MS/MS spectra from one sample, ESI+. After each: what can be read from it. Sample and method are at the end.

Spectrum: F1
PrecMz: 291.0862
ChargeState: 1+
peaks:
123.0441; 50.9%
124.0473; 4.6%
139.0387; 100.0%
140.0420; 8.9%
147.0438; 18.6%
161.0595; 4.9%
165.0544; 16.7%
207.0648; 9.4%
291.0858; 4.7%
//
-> C15H14O6, seen as [M+H]+. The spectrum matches epicatechin, Oc1cc(O)c2c(c1)OC(c1ccc(O)c(O)c1)C(O)C2 (MSI level 2). The spectrum does not separate it from 3`,4,4`,5,7-Pentahydroxyflavan (Oc1cc(O)c2c(c1)OC(c1ccc(O)c(O)c1)CC2O). Retention 1.7 min.
Assigned peaks: m/z 123.0441 C7H7O2+ (loss of C8H8O4); m/z 139.0387 C7H7O3+ (loss of C8H8O3); m/z 147.0438 C9H7O2+ (loss of C6H8O4); m/z 161.0595 C10H9O2+ (loss of C5H6O4); m/z 165.0544 C9H9O3+ (loss of C6H6O3); m/z 207.0648 C11H11O4+ (loss of C4H4O2); m/z 291.0858 C15H15O6+ precursor

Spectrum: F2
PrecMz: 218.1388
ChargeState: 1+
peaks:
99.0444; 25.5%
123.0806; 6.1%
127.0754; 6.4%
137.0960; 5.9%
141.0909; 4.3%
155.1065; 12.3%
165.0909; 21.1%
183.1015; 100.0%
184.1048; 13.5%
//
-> C10H20NO4+; most likely C10H16O4 as [M+NH4]+. No structure assigned. Retention 1.5 min.
Structure candidates for C10H16O4 [M+NH4]+, most likely first: 6,9-dioxo-decanoic acid, CC(=O)CCC(=O)CCCCC(=O)O (18%); something else (82%)
Assigned peaks: m/z 99.0444 C5H7O2+ (loss of C5H13NO2); m/z 127.0754 C7H11O2+ (loss of C3H9NO2); m/z 137.0960 C9H13O+ (loss of CH7NO3); m/z 141.0909 C8H13O2+ (loss of C2H7NO2); m/z 155.1065 C9H15O2+ (loss of CH5NO2); m/z 165.0909 C10H13O2+ (loss of 2 H2O + NH3); m/z 183.1015 C10H15O3+ (loss of H2O + NH3)

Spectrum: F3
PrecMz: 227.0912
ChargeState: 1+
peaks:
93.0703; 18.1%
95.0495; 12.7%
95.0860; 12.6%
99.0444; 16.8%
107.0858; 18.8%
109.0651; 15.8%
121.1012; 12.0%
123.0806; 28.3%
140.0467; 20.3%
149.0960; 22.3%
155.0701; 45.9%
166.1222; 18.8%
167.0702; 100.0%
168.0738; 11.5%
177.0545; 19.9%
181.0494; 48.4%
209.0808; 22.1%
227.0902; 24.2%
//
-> C11H15O5+; most likely C11H14O5 as [M+H]+. No structure assigned. Retention 2.1 min.
Assigned peaks: m/z 93.0703 C7H9+ (loss of C4H6O5); m/z 95.0495 C6H7O+ (loss of C5H8O4); m/z 95.0860 C7H11+ (loss of C4H4O5); m/z 99.0444 C5H7O2+ (loss of C6H8O3); m/z 107.0858 C8H11+ (loss of C3H4O5); m/z 109.0651 C7H9O+ (loss of C4H6O4); m/z 121.1012 C9H13+ (loss of C2H2O5); m/z 140.0467 C7H8O3+•; m/z 149.0960 C10H13O+ (loss of CH2O4); m/z 155.0701 C8H11O3+ (loss of C3H4O2); m/z 167.0702 C9H11O3+ (loss of C2H4O2); m/z 177.0545 C10H9O3+ (loss of CH6O2); m/z 181.0494 C9H9O4+ (loss of C2H6O); m/z 209.0808 C11H13O4+ (loss of H2O); m/z 227.0902 C11H15O5+ precursor

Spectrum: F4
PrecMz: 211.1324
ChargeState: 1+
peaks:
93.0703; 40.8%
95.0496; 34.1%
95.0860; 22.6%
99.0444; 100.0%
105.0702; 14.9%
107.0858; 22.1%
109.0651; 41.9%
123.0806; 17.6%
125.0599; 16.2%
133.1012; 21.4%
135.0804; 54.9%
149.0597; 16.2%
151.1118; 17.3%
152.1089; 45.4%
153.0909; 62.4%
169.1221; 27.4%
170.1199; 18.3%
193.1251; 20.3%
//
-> The ion is C12H19O3+. Retention 2.0 min.
Assigned peaks: m/z 93.0703 C7H9+ (loss of C5H10O3); m/z 95.0496 C6H7O+ (loss of C6H12O2); m/z 95.0860 C7H11+ (loss of C5H8O3); m/z 99.0444 C5H7O2+ (loss of C7H12O); m/z 105.0702 C8H9+ (loss of C4H10O3); m/z 107.0858 C8H11+ (loss of C4H8O3); m/z 109.0651 C7H9O+ (loss of C5H10O2); m/z 125.0599 C7H9O2+ (loss of C5H10O); m/z 133.1012 C10H13+ (loss of C2H6O3); m/z 149.0597 C9H9O2+ (loss of C3H10O); m/z 151.1118 C10H15O+ (loss of C2H4O2); m/z 153.0909 C9H13O2+ (loss of C3H6O); m/z 169.1221 C10H17O2+ (loss of C2H2O)

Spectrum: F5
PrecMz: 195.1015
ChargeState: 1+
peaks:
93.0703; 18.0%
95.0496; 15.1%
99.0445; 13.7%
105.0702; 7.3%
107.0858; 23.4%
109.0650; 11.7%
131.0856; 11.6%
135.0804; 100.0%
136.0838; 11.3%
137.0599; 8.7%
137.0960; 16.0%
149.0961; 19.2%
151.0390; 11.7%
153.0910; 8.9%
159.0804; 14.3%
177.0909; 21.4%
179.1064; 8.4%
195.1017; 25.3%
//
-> The ion is C11H15O3+. Retention 2.1 min.
Assigned peaks: m/z 93.0703 C7H9+ (loss of C4H6O3); m/z 95.0496 C6H7O+ (loss of C5H8O2); m/z 99.0445 C5H7O2+ (loss of C6H8O); m/z 105.0702 C8H9+ (loss of C3H6O3); m/z 107.0858 C8H11+ (loss of C3H4O3); m/z 109.0650 C7H9O+ (loss of C4H6O2); m/z 131.0856 C10H11+ (loss of CH2O2 + H2O); m/z 137.0599 C8H9O2+ (loss of C3H6O); m/z 137.0960 C9H13O+ (loss of C2H2O2); m/z 149.0961 C10H13O+ (loss of CH2O2); m/z 151.0390 C8H7O3+ (loss of C3H8); m/z 153.0910 C9H13O2+ (loss of C2H2O); m/z 159.0804 C11H11O+ (loss of 2 H2O); m/z 177.0909 C11H13O2+ (loss of H2O); m/z 195.1017 C11H15O3+ precursor

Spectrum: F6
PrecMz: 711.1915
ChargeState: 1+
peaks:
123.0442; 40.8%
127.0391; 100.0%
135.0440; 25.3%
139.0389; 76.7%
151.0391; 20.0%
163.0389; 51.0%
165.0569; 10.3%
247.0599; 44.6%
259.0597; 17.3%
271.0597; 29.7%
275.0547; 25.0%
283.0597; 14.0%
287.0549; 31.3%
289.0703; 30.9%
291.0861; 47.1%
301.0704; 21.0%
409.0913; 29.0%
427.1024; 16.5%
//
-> C35H35O16+; most likely C35H34O16 as [M+H]+. No structure assigned. Retention 1.7 min.
Structure candidates for C35H34O16 [M+H]+, most likely first: Oc1cc(O)c2c(c1)OC(c1ccc(O)c(O)c1)C(OC1OCC(O)C(O)C1O)C2c1c(O)cc(O)c2c1OC(c1ccc(O)c(O)c1)C(O)C2 (in silico) (16%); Oc1cc(O)c2c(c1)OC(c1ccc(O)c(O)c1)C(O)C2c1c(OC2OCC(O)C(O)C2O)cc(O)c2c1OC(c1ccc(O)c(O)c1)C(O)C2 (6%); something else (78%)
Assigned peaks: m/z 123.0442 C7H7O2+; m/z 127.0391 C6H7O3+; m/z 135.0440 C8H7O2+; m/z 139.0389 C7H7O3+; m/z 151.0391 C8H7O3+; m/z 163.0389 C9H7O3+; m/z 247.0599 C13H11O5+; m/z 259.0597 C14H11O5+; m/z 271.0597 C15H11O5+; m/z 275.0547 C14H11O6+; m/z 283.0597 C16H11O5+; m/z 287.0549 C15H11O6+; m/z 289.0703 C15H13O6+; m/z 291.0861 C15H15O6+; m/z 301.0704 C16H13O6+; m/z 409.0913 C22H17O8+; m/z 427.1024 C22H19O9+

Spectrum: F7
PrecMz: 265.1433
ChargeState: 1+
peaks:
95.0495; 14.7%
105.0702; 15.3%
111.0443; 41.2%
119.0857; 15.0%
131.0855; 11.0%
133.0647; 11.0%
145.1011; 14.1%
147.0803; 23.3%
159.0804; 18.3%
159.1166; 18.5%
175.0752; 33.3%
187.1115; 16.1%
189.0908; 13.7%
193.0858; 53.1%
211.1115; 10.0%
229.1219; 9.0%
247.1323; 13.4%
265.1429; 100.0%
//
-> The ion is C15H21O4+. May be an in-source fragment. Retention 2.1 min.
Assigned peaks: m/z 95.0495 C6H7O+ (loss of C9H14O3); m/z 105.0702 C8H9+ (loss of C7H12O4); m/z 111.0443 C6H7O2+ (loss of C9H14O2); m/z 119.0857 C9H11+ (loss of C6H10O4); m/z 131.0855 C10H11+ (loss of C5H10O4); m/z 133.0647 C9H9O+ (loss of C6H12O3); m/z 145.1011 C11H13+ (loss of C4H8O4); m/z 147.0803 C10H11O+ (loss of C5H10O3); m/z 159.0804 C11H11O+ (loss of C4H10O3); m/z 159.1166 C12H15+ (loss of C3H6O4); m/z 175.0752 C11H11O2+ (loss of C4H10O2); m/z 187.1115 C13H15O+ (loss of C2H6O3); m/z 189.0908 C12H13O2+ (loss of C3H8O2); m/z 193.0858 C11H13O3+ (loss of C4H8O); m/z 211.1115 C15H15O+ (loss of 3 H2O); m/z 229.1219 C15H17O2+ (loss of 2 H2O); m/z 247.1323 C15H19O3+ (loss of H2O); m/z 265.1429 C15H21O4+ precursor

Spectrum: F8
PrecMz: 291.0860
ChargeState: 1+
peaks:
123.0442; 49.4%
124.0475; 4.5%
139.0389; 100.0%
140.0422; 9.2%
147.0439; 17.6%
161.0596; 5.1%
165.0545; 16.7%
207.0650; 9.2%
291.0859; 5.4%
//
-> [M+H]+ of epicatechin (C15H14O6); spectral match. Oc1cc(O)c2c(c1)OC(c1ccc(O)c(O)c1)C(O)C2 Ambiguous: 3`,4,4`,5,7-Pentahydroxyflavan (Oc1cc(O)c2c(c1)OC(c1ccc(O)c(O)c1)CC2O) fits too. Retention 1.8 min.
Assigned peaks: m/z 123.0442 C7H7O2+ (loss of C8H8O4); m/z 139.0389 C7H7O3+ (loss of C8H8O3); m/z 147.0439 C9H7O2+ (loss of C6H8O4); m/z 161.0596 C10H9O2+ (loss of C5H6O4); m/z 165.0545 C9H9O3+ (loss of C6H6O3); m/z 207.0650 C11H11O4+ (loss of C4H4O2); m/z 291.0859 C15H15O6+ precursor

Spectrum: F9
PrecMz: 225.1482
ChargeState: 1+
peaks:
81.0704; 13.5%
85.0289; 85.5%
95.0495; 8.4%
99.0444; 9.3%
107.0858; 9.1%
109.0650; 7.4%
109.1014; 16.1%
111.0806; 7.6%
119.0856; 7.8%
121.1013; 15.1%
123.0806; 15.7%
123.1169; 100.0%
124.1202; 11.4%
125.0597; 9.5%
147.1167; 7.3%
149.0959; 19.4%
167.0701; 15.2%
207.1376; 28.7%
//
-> The ion is C13H21O3+. Retention 1.9 min.
Assigned peaks: m/z 81.0704 C6H9+ (loss of C7H12O3); m/z 85.0289 C4H5O2+ (loss of C9H16O); m/z 95.0495 C6H7O+ (loss of C7H14O2); m/z 99.0444 C5H7O2+ (loss of C8H14O); m/z 107.0858 C8H11+ (loss of C5H10O3); m/z 109.0650 C7H9O+ (loss of C6H12O2); m/z 109.1014 C8H13+ (loss of C5H8O3); m/z 111.0806 C7H11O+ (loss of C6H10O2); m/z 119.0856 C9H11+ (loss of C4H10O3); m/z 121.1013 C9H13+ (loss of C4H8O3); m/z 123.1169 C9H15+ (loss of C4H6O3); m/z 125.0597 C7H9O2+ (loss of C6H12O); m/z 147.1167 C11H15+ (loss of C2H6O3); m/z 149.0959 C10H13O+ (loss of C3H8O2); m/z 167.0701 C9H11O3+ (loss of C4H10); m/z 207.1376 C13H19O2+ (loss of H2O)

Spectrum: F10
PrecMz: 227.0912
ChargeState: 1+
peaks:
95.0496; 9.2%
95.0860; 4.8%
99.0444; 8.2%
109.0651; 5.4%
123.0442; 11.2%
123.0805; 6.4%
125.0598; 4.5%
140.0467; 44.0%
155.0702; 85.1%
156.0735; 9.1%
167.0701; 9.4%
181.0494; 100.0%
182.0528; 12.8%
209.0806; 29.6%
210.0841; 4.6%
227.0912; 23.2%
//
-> C11H15O5+; most likely C11H14O5 as [M+H]+. No structure assigned. Likely class: Organooxygen compounds. Retention 2.0 min.
Structure candidates for C11H14O5 [M+H]+, most likely first: COc1cc(C(=O)CCO)cc(OC)c1O (40%); something else (60%)
Assigned peaks: m/z 95.0496 C6H7O+ (loss of C5H8O4); m/z 95.0860 C7H11+ (loss of C4H4O5); m/z 99.0444 C5H7O2+ (loss of C6H8O3); m/z 109.0651 C7H9O+ (loss of C4H6O4); m/z 123.0442 C7H7O2+ (loss of C4H8O3); m/z 125.0598 C7H9O2+ (loss of C4H6O3); m/z 140.0467 C7H8O3+•; m/z 155.0702 C8H11O3+ (loss of C3H4O2); m/z 167.0701 C9H11O3+ (loss of C2H4O2); m/z 181.0494 C9H9O4+ (loss of C2H6O); m/z 209.0806 C11H13O4+ (loss of H2O); m/z 227.0912 C11H15O5+ precursor

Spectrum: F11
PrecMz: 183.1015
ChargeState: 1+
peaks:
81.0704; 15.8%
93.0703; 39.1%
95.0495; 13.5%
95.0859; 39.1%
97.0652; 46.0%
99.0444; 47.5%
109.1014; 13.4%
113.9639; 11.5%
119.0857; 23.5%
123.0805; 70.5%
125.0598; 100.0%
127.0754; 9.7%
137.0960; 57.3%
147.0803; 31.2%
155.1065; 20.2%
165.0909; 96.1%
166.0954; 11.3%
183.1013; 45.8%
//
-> The ion is C10H15O3+. Retention 1.7 min.
Assigned peaks: m/z 81.0704 C6H9+ (loss of C4H6O3); m/z 93.0703 C7H9+ (loss of C3H6O3); m/z 95.0495 C6H7O+ (loss of C4H8O2); m/z 95.0859 C7H11+ (loss of C3H4O3); m/z 97.0652 C6H9O+ (loss of C4H6O2); m/z 99.0444 C5H7O2+ (loss of C5H8O); m/z 109.1014 C8H13+ (loss of C2H2O3); m/z 119.0857 C9H11+ (loss of CH2O2 + H2O); m/z 125.0598 C7H9O2+ (loss of C3H6O); m/z 127.0754 C7H11O2+ (loss of C3H4O); m/z 137.0960 C9H13O+ (loss of CH2O2); m/z 147.0803 C10H11O+ (loss of 2 H2O); m/z 155.1065 C9H15O2+ (loss of CO); m/z 165.0909 C10H13O2+ (loss of H2O); m/z 183.1013 C10H15O3+ precursor

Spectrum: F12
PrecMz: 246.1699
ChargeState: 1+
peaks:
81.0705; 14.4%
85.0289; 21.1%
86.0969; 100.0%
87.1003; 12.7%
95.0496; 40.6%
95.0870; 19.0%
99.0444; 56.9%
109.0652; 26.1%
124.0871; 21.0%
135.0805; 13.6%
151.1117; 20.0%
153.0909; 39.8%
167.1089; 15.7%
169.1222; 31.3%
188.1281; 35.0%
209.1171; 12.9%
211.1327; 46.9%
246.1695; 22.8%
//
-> The ion is C12H24NO4+. Retention 2.0 min.
Assigned peaks: m/z 81.0705 C6H9+ (loss of C6H15NO4); m/z 85.0289 C4H5O2+ (loss of C8H19NO2); m/z 86.0969 C5H12N+ (loss of C7H12O4); m/z 95.0496 C6H7O+ (loss of C6H17NO3); m/z 99.0444 C5H7O2+ (loss of C7H17NO2); m/z 109.0652 C7H9O+ (loss of C5H15NO3); m/z 151.1117 C10H15O+ (loss of C2H9NO3); m/z 153.0909 C9H13O2+ (loss of C3H11NO2); m/z 169.1222 C10H17O2+ (loss of C2H7NO2); m/z 188.1281 C9H18NO3+ (loss of C3H6O); m/z 211.1327 C12H19O3+ (loss of H2O + NH3); m/z 246.1695 C12H24NO4+ precursor

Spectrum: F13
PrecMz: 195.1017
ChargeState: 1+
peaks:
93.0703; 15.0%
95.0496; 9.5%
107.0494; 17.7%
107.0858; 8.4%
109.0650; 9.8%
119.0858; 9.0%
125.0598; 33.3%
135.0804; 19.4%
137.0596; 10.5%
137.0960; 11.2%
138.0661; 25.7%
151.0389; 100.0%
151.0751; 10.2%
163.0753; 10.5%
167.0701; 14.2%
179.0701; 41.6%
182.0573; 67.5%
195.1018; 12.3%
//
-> The ion is C11H15O3+. Retention 1.8 min.
Assigned peaks: m/z 93.0703 C7H9+ (loss of C4H6O3); m/z 95.0496 C6H7O+ (loss of C5H8O2); m/z 107.0494 C7H7O+ (loss of C4H8O2); m/z 107.0858 C8H11+ (loss of C3H4O3); m/z 109.0650 C7H9O+ (loss of C4H6O2); m/z 119.0858 C9H11+ (loss of C2H4O3); m/z 125.0598 C7H9O2+ (loss of C4H6O); m/z 137.0596 C8H9O2+ (loss of C3H6O); m/z 137.0960 C9H13O+ (loss of C2H2O2); m/z 151.0389 C8H7O3+ (loss of C3H8); m/z 151.0751 C9H11O2+ (loss of C2H4O); m/z 163.0753 C10H11O2+ (loss of CH4O); m/z 167.0701 C9H11O3+ (loss of C2H4); m/z 179.0701 C10H11O3+ (loss of CH4); m/z 195.1018 C11H15O3+ precursor

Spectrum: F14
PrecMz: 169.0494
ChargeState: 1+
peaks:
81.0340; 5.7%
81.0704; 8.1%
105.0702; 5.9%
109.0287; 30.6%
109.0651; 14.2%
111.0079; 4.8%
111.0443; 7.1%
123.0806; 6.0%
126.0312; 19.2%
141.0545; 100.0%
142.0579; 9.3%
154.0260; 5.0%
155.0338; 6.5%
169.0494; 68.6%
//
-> C8H9O4+; most likely C8H8O4 as [M+H]+. No structure assigned. Retention 1.8 min.
Structure candidates for C8H8O4 [M+H]+, most likely first: 2,6-Dimethoxyquinone, COC1=CC(=O)C=C(OC)C1=O (30%); 2,5-Dimethoxy-1,4-benzoquinone, COC1=CC(=O)C(OC)=CC1=O (17%); 4,5-dimethoxycyclohexa-3,5-diene-1,2-dione, COC1=CC(=O)C(=O)C=C1OC (9%); 3,5-dimethoxycyclohexa-3,5-diene-1,2-dione, COC1=CC(=O)C(=O)C(OC)=C1 (5%); something else (39%)
Assigned peaks: m/z 81.0340 C5H5O+ (loss of C3H4O3); m/z 81.0704 C6H9+ (loss of C2O4); m/z 109.0287 C6H5O2+ (loss of C2H4O2); m/z 111.0079 C5H3O3+ (loss of C3H6O); m/z 111.0443 C6H7O2+ (loss of C2H2O2); m/z 126.0312 C6H6O3+•; m/z 141.0545 C7H9O3+ (loss of CO); m/z 155.0338 C7H7O4+ (loss of CH2); m/z 169.0494 C8H9O4+ precursor

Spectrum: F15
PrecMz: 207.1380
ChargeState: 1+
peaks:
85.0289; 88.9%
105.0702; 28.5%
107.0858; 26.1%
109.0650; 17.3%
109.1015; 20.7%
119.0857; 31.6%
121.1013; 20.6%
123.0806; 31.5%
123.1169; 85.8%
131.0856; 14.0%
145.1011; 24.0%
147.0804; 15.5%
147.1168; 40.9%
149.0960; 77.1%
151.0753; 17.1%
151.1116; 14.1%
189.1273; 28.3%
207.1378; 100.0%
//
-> The ion is C13H19O2+. Retention 1.9 min.
Assigned peaks: m/z 85.0289 C4H5O2+ (loss of C9H14); m/z 105.0702 C8H9+ (loss of C5H10O2); m/z 107.0858 C8H11+ (loss of C5H8O2); m/z 109.0650 C7H9O+ (loss of C6H10O); m/z 109.1015 C8H13+ (loss of C5H6O2); m/z 119.0857 C9H11+ (loss of C4H8O2); m/z 121.1013 C9H13+ (loss of C4H6O2); m/z 123.1169 C9H15+ (loss of C4H4O2); m/z 131.0856 C10H11+ (loss of C3H8O2); m/z 145.1011 C11H13+ (loss of C2H6O2); m/z 147.0804 C10H11O+ (loss of C3H8O); m/z 147.1168 C11H15+ (loss of C2H4O2); m/z 149.0960 C10H13O+ (loss of C3H6O); m/z 151.0753 C9H11O2+ (loss of C4H8); m/z 151.1116 C10H15O+ (loss of C3H4O); m/z 189.1273 C13H17O+ (loss of H2O); m/z 207.1378 C13H19O2+ precursor

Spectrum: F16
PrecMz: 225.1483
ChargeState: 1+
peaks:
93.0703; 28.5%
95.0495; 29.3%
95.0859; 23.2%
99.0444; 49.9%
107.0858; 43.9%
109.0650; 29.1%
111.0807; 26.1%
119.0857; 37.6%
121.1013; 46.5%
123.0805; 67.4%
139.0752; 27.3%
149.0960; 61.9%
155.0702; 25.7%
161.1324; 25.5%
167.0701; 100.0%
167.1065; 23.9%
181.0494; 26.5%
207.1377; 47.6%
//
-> The ion is C13H21O3+. Retention 2.1 min.
Assigned peaks: m/z 93.0703 C7H9+ (loss of C6H12O3); m/z 95.0495 C6H7O+ (loss of C7H14O2); m/z 95.0859 C7H11+ (loss of C6H10O3); m/z 99.0444 C5H7O2+ (loss of C8H14O); m/z 107.0858 C8H11+ (loss of C5H10O3); m/z 109.0650 C7H9O+ (loss of C6H12O2); m/z 111.0807 C7H11O+ (loss of C6H10O2); m/z 119.0857 C9H11+ (loss of C4H10O3); m/z 121.1013 C9H13+ (loss of C4H8O3); m/z 139.0752 C8H11O2+ (loss of C5H10O); m/z 149.0960 C10H13O+ (loss of C3H8O2); m/z 155.0702 C8H11O3+ (loss of C5H10); m/z 161.1324 C12H17+ (loss of CH2O2 + H2O); m/z 167.0701 C9H11O3+ (loss of C4H10); m/z 167.1065 C10H15O2+ (loss of C3H6O); m/z 207.1377 C13H19O2+ (loss of H2O)

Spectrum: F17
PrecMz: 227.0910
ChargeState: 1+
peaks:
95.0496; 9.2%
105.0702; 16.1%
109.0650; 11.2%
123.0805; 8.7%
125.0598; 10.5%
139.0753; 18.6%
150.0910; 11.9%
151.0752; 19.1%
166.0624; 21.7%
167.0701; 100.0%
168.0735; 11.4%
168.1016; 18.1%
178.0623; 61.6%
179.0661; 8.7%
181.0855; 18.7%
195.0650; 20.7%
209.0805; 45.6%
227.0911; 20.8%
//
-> The ion is C11H15O5+. Retention 1.8 min.
Assigned peaks: m/z 95.0496 C6H7O+ (loss of C5H8O4); m/z 105.0702 C8H9+ (loss of C3H6O5); m/z 109.0650 C7H9O+ (loss of C4H6O4); m/z 125.0598 C7H9O2+ (loss of C4H6O3); m/z 139.0753 C8H11O2+ (loss of C3H4O3); m/z 151.0752 C9H11O2+ (loss of C2H4O3); m/z 166.0624 C9H10O3+•; m/z 167.0701 C9H11O3+ (loss of C2H4O2); m/z 178.0623 C10H10O3+•; m/z 181.0855 C10H13O3+ (loss of CH2O2); m/z 195.0650 C10H11O4+ (loss of CH4O); m/z 209.0805 C11H13O4+ (loss of H2O); m/z 227.0911 C11H15O5+ precursor

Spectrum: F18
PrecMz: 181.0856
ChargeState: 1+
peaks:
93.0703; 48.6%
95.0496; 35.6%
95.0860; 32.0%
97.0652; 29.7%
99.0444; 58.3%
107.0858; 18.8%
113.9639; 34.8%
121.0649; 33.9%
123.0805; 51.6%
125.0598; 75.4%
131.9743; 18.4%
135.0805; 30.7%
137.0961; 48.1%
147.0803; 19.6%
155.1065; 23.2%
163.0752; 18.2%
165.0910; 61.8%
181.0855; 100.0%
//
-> Ion formula probably C10H13O3+. Retention 1.5 min.
Assigned peaks: m/z 93.0703 C7H9+ (loss of C3H4O3); m/z 95.0496 C6H7O+ (loss of C4H6O2); m/z 95.0860 C7H11+ (loss of C3H2O3); m/z 97.0652 C6H9O+ (loss of C4H4O2); m/z 99.0444 C5H7O2+ (loss of C5H6O); m/z 107.0858 C8H11+ (loss of C2H2O3); m/z 121.0649 C8H9O+ (loss of C2H4O2); m/z 125.0598 C7H9O2+ (loss of C3H4O); m/z 137.0961 C9H13O+ (loss of CO2); m/z 163.0752 C10H11O2+ (loss of H2O); m/z 181.0855 C10H13O3+ precursor

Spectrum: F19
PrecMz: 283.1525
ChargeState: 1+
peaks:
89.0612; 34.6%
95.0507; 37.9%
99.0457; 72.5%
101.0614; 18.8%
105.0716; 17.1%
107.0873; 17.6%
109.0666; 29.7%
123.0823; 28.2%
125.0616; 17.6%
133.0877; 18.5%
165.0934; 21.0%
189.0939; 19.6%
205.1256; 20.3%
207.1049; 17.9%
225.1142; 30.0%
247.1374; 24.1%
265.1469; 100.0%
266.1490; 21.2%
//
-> Unknown. Retention 2.0 min.

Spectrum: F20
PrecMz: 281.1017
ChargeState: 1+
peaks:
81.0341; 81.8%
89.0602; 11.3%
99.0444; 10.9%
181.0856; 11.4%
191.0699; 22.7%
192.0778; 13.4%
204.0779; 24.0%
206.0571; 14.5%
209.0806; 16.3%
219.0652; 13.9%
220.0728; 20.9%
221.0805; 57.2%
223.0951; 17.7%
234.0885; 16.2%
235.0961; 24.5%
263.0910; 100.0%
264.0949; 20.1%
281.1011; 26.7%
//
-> The ion is C14H17O6+. Retention 1.8 min.
Assigned peaks: m/z 81.0341 C5H5O+; m/z 89.0602 C4H9O2+ (loss of C10H8O4); m/z 99.0444 C5H7O2+ (loss of C9H10O4); m/z 181.0856 C10H13O3+ (loss of C4H4O3); m/z 191.0699 C11H11O3+ (loss of C3H6O3); m/z 192.0778 C11H12O3+•; m/z 204.0779 C12H12O3+•; m/z 206.0571 C11H10O4+•; m/z 209.0806 C11H13O4+ (loss of C3H4O2); m/z 219.0652 C12H11O4+ (loss of C2H6O2); m/z 220.0728 C12H12O4+•; m/z 221.0805 C12H13O4+ (loss of C2H4O2); m/z 234.0885 C13H14O4+•; m/z 235.0961 C13H15O4+ (loss of CH2O2); m/z 263.0910 C14H15O5+ (loss of H2O); m/z 281.1011 C14H17O6+ precursor

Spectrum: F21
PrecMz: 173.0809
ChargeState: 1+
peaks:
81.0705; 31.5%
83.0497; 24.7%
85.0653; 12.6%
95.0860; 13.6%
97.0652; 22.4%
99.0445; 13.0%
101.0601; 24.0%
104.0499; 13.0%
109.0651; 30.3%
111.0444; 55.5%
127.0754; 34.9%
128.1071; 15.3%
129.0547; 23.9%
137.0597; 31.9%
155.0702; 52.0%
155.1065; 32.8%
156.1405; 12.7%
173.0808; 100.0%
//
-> The ion is C8H13O4+. Retention 1.5 min.
Assigned peaks: m/z 81.0705 C6H9+ (loss of C2H4O4); m/z 83.0497 C5H7O+ (loss of C3H6O3); m/z 85.0653 C5H9O+ (loss of C3H4O3); m/z 95.0860 C7H11+ (loss of CH2O4); m/z 97.0652 C6H9O+ (loss of C2H4O3); m/z 99.0445 C5H7O2+ (loss of C3H6O2); m/z 101.0601 C5H9O2+ (loss of C3H4O2); m/z 109.0651 C7H9O+ (loss of CH2O2 + H2O); m/z 111.0444 C6H7O2+ (loss of C2H6O2); m/z 127.0754 C7H11O2+ (loss of CH2O2); m/z 129.0547 C6H9O3+ (loss of C2H4O); m/z 137.0597 C8H9O2+ (loss of 2 H2O); m/z 155.0702 C8H11O3+ (loss of H2O); m/z 173.0808 C8H13O4+ precursor

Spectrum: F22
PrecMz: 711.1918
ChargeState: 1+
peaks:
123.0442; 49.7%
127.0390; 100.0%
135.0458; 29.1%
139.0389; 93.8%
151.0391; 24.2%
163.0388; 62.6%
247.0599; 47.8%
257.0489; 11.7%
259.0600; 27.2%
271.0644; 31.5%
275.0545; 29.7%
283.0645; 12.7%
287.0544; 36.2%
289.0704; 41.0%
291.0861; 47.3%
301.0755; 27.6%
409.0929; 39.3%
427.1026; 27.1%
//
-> C35H35O16+; most likely C35H34O16 as [M+H]+. No structure assigned. Retention 1.6 min.
Structure candidates for C35H34O16 [M+H]+, most likely first: Oc1cc(O)c2c(c1)OC(c1ccc(O)c(O)c1)C(OC1OCC(O)C(O)C1O)C2c1c(O)cc(O)c2c1OC(c1ccc(O)c(O)c1)C(O)C2 (in silico) (16%); Oc1cc(O)c2c(c1)OC(c1ccc(O)c(O)c1)C(O)C2c1c(OC2OCC(O)C(O)C2O)cc(O)c2c1OC(c1ccc(O)c(O)c1)C(O)C2 (6%); something else (78%)
Assigned peaks: m/z 123.0442 C7H7O2+; m/z 127.0390 C6H7O3+; m/z 139.0389 C7H7O3+; m/z 151.0391 C8H7O3+; m/z 163.0388 C9H7O3+; m/z 247.0599 C13H11O5+; m/z 259.0600 C14H11O5+; m/z 275.0545 C14H11O6+; m/z 287.0544 C15H11O6+; m/z 289.0704 C15H13O6+; m/z 291.0861 C15H15O6+; m/z 301.0755 C9H17O11+; m/z 409.0929 C22H17O8+; m/z 427.1026 C22H19O9+

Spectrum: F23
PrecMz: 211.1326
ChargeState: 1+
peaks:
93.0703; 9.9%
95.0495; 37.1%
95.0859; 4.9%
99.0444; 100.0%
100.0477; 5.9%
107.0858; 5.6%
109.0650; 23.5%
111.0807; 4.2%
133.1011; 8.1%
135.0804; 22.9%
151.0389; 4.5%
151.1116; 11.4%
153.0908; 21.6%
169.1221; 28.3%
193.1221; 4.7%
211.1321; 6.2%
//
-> The ion is C12H19O3+. Retention 1.9 min.
Assigned peaks: m/z 93.0703 C7H9+ (loss of C5H10O3); m/z 95.0495 C6H7O+ (loss of C6H12O2); m/z 95.0859 C7H11+ (loss of C5H8O3); m/z 99.0444 C5H7O2+ (loss of C7H12O); m/z 107.0858 C8H11+ (loss of C4H8O3); m/z 109.0650 C7H9O+ (loss of C5H10O2); m/z 111.0807 C7H11O+ (loss of C5H8O2); m/z 133.1011 C10H13+ (loss of C2H6O3); m/z 151.1116 C10H15O+ (loss of C2H4O2); m/z 153.0908 C9H13O2+ (loss of C3H6O); m/z 169.1221 C10H17O2+ (loss of C2H2O); m/z 193.1221 C12H17O2+ (loss of H2O); m/z 211.1321 C12H19O3+ precursor

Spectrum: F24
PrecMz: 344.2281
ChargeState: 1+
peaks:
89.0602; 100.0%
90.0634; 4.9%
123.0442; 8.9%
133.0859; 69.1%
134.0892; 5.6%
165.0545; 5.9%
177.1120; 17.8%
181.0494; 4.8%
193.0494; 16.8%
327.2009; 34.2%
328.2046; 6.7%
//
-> [M+NH4]+ of C14H30O8: heptaethylene glycol, OCCOCCOCCOCCOCCOCCOCCO. Retention 1.8 min.
Structure candidates for C14H30O8 [M+NH4]+, most likely first: heptaethylene glycol, OCCOCCOCCOCCOCCOCCOCCO (94%); something else (6%)
Assigned peaks: m/z 89.0602 C4H9O2+ (piece *CCOCCO); m/z 123.0442 C7H7O2+; m/z 133.0859 C6H13O3+ (piece *CCOCCOCCO); m/z 165.0545 C9H9O3+ (loss of C5H25NO5); m/z 177.1120 C8H17O4+ (piece *CCOCCOCCOCCO); m/z 327.2009 C14H31O8+ (loss of NH3)

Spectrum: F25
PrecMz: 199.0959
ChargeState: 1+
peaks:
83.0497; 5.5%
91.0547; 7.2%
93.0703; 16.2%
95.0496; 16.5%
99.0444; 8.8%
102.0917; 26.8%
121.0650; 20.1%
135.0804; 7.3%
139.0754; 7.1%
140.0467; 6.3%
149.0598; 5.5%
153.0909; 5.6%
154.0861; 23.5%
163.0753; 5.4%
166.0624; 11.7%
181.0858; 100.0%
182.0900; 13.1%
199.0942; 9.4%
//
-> C10H15O4+; most likely C10H14O4 as [M+H]+. No structure assigned. Retention 1.5 min.
Assigned peaks: m/z 83.0497 C5H7O+ (loss of C5H8O3); m/z 91.0547 C7H7+ (loss of C3H8O4); m/z 93.0703 C7H9+ (loss of C3H6O4); m/z 95.0496 C6H7O+ (loss of C4H8O3); m/z 99.0444 C5H7O2+ (loss of C5H8O2); m/z 121.0650 C8H9O+ (loss of C2H6O3); m/z 139.0754 C8H11O2+ (loss of C2H4O2); m/z 149.0598 C9H9O2+ (loss of CH6O2); m/z 153.0909 C9H13O2+ (loss of CH2O2); m/z 163.0753 C10H11O2+ (loss of 2 H2O); m/z 166.0624 C9H10O3+•; m/z 181.0858 C10H13O3+ (loss of H2O)

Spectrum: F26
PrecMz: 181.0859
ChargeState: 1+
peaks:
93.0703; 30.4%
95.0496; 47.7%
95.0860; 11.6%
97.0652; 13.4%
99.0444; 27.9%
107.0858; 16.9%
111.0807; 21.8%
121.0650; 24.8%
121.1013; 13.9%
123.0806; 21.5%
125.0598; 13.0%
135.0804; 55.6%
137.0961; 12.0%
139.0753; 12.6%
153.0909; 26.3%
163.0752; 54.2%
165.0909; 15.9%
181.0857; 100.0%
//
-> The ion is C10H13O3+. Retention 2.1 min.
Assigned peaks: m/z 93.0703 C7H9+ (loss of C3H4O3); m/z 95.0496 C6H7O+ (loss of C4H6O2); m/z 95.0860 C7H11+ (loss of C3H2O3); m/z 97.0652 C6H9O+ (loss of C4H4O2); m/z 99.0444 C5H7O2+ (loss of C5H6O); m/z 107.0858 C8H11+ (loss of C2H2O3); m/z 111.0807 C7H11O+ (loss of C3H2O2); m/z 121.0650 C8H9O+ (loss of C2H4O2); m/z 125.0598 C7H9O2+ (loss of C3H4O); m/z 137.0961 C9H13O+ (loss of CO2); m/z 139.0753 C8H11O2+ (loss of C2H2O); m/z 153.0909 C9H13O2+ (loss of CO); m/z 163.0752 C10H11O2+ (loss of H2O); m/z 181.0857 C10H13O3+ precursor

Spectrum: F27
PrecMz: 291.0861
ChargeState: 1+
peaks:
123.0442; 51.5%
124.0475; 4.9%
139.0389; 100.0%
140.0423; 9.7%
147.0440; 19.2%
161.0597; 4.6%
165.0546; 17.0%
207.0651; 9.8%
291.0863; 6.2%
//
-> Level 2: epicatechin | C15H14O6 | [M+H]+ | Oc1cc(O)c2c(c1)OC(c1ccc(O)c(O)c1)C(O)C2 The isomer 3`,4,4`,5,7-Pentahydroxyflavan (Oc1cc(O)c2c(c1)OC(c1ccc(O)c(O)c1)CC2O) fits about as well. Retention 2.1 min.
Assigned peaks: m/z 123.0442 C7H7O2+ (loss of C8H8O4); m/z 139.0389 C7H7O3+ (loss of C8H8O3); m/z 147.0440 C9H7O2+ (loss of C6H8O4); m/z 161.0597 C10H9O2+ (loss of C5H6O4); m/z 165.0546 C9H9O3+ (loss of C6H6O3); m/z 207.0651 C11H11O4+ (loss of C4H4O2); m/z 291.0863 C15H15O6+ precursor

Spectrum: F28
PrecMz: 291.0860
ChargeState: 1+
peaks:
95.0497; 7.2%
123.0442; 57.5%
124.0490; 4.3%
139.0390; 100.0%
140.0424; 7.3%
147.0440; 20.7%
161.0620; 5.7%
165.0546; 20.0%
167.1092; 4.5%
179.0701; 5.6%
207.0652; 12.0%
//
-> [M+H]+ of epicatechin (C15H14O6); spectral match. OC1Cc2c(O)cc(O)cc2OC1c1ccc(O)c(O)c1 Could also be 3`,4,4`,5,7-Pentahydroxyflavan (Oc1cc(O)c2c(c1)OC(c1ccc(O)c(O)c1)CC2O). Co-elutes with F22, which gives this ion as a fragment: possibly formed in the source. Retention 1.5 min.
Assigned peaks: m/z 95.0497 C6H7O+ (loss of C9H8O5); m/z 123.0442 C7H7O2+ (loss of C8H8O4); m/z 139.0390 C7H7O3+ (loss of C8H8O3); m/z 147.0440 C9H7O2+ (loss of C6H8O4); m/z 165.0546 C9H9O3+ (loss of C6H6O3); m/z 179.0701 C10H11O3+ (loss of C5H4O3); m/z 207.0652 C11H11O4+ (loss of C4H4O2)

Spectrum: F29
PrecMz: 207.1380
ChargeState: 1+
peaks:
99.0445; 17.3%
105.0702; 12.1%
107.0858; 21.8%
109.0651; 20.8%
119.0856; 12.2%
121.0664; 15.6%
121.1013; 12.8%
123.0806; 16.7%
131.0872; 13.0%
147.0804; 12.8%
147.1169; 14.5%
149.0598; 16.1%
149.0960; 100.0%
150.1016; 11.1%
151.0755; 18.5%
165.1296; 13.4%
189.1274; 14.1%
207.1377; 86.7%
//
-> The ion is C13H19O2+. Retention 1.6 min.
Assigned peaks: m/z 99.0445 C5H7O2+ (loss of C8H12); m/z 105.0702 C8H9+ (loss of C5H10O2); m/z 107.0858 C8H11+ (loss of C5H8O2); m/z 109.0651 C7H9O+ (loss of C6H10O); m/z 119.0856 C9H11+ (loss of C4H8O2); m/z 121.1013 C9H13+ (loss of C4H6O2); m/z 147.0804 C10H11O+ (loss of C3H8O); m/z 147.1169 C11H15+ (loss of C2H4O2); m/z 149.0598 C9H9O2+ (loss of C4H10); m/z 149.0960 C10H13O+ (loss of C3H6O); m/z 151.0755 C9H11O2+ (loss of C4H8); m/z 189.1274 C13H17O+ (loss of H2O); m/z 207.1377 C13H19O2+ precursor

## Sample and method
Source given for the study: environmental samples
Mass spectrometer: Q-Exactive
Preparation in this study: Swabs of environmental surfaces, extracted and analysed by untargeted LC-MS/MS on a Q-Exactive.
Material: environmental swab
Setting: human habitat
Study: MS Human Habitat Group 2
Keywords: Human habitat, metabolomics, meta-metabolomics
